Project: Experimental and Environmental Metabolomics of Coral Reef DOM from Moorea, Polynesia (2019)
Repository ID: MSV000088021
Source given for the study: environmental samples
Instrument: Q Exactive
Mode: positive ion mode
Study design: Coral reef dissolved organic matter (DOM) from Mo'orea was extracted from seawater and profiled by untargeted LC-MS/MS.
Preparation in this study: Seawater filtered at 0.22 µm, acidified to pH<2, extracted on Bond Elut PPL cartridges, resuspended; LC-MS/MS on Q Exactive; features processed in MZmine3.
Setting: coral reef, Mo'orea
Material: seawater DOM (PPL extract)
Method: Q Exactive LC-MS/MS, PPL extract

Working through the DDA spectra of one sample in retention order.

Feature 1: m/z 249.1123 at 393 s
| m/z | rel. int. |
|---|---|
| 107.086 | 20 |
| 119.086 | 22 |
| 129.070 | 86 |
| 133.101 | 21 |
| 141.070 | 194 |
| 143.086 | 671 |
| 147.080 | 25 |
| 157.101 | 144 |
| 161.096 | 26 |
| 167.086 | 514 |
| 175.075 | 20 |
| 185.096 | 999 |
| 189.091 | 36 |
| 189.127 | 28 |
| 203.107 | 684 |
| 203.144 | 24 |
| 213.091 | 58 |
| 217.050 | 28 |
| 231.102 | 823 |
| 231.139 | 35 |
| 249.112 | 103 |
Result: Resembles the [M+H]+ spectrum of 14-Hydroxy-Parthenolide (C=C1C(=O)OC2C1CCC(CO)=CCCC1(C)OC21, m/z 265.1434); the precursor differs by -CH4. Ion C14H17O4+, neutral C14H16O4. The link is tentative.

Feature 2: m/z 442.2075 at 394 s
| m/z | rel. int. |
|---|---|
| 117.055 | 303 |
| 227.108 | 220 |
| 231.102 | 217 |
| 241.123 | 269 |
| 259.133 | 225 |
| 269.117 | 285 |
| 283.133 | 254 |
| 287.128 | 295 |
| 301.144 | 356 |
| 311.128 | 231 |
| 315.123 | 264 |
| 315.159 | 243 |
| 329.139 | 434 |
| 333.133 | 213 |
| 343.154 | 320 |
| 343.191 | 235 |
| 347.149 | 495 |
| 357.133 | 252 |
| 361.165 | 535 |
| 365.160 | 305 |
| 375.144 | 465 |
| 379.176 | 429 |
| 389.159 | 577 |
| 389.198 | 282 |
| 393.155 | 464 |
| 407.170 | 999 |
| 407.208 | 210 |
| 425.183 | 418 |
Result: C21H32NO9+; most likely C21H28O9 as [M+NH4]+. No structure assigned.

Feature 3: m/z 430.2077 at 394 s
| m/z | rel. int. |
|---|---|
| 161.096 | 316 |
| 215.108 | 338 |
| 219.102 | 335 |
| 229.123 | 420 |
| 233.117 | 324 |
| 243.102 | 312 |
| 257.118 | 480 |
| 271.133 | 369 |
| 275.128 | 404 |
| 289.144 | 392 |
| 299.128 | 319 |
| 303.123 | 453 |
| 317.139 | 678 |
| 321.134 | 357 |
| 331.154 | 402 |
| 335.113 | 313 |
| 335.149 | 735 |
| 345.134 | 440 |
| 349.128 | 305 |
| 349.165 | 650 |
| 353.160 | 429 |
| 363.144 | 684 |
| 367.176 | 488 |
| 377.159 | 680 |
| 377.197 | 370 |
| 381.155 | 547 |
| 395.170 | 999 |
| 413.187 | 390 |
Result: C20H32NO9+; most likely C20H28O9 as [M+NH4]+. No structure assigned.

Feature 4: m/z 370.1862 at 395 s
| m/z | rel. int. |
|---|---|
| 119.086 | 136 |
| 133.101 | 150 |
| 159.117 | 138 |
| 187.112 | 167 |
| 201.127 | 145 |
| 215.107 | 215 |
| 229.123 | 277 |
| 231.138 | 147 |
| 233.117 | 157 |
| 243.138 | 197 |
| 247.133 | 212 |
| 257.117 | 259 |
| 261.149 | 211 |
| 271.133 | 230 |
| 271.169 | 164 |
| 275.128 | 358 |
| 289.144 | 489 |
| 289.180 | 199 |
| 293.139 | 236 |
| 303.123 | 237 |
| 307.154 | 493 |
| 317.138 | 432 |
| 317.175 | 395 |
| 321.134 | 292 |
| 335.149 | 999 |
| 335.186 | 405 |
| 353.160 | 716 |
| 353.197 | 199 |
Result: C18H28NO7+; most likely C18H24O7 as [M+NH4]+. No structure assigned.

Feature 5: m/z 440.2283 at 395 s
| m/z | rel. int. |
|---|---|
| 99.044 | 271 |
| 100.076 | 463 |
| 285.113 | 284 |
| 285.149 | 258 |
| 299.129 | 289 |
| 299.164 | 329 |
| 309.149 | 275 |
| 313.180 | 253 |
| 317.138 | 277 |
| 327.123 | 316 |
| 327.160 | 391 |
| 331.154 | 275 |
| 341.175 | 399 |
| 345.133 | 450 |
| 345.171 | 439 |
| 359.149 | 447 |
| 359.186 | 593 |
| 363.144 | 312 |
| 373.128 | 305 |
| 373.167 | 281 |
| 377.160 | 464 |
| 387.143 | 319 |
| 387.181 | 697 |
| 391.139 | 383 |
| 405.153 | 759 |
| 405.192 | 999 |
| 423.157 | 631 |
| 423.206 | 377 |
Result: Ion formula C22H34NO8+; adduct and structure open.
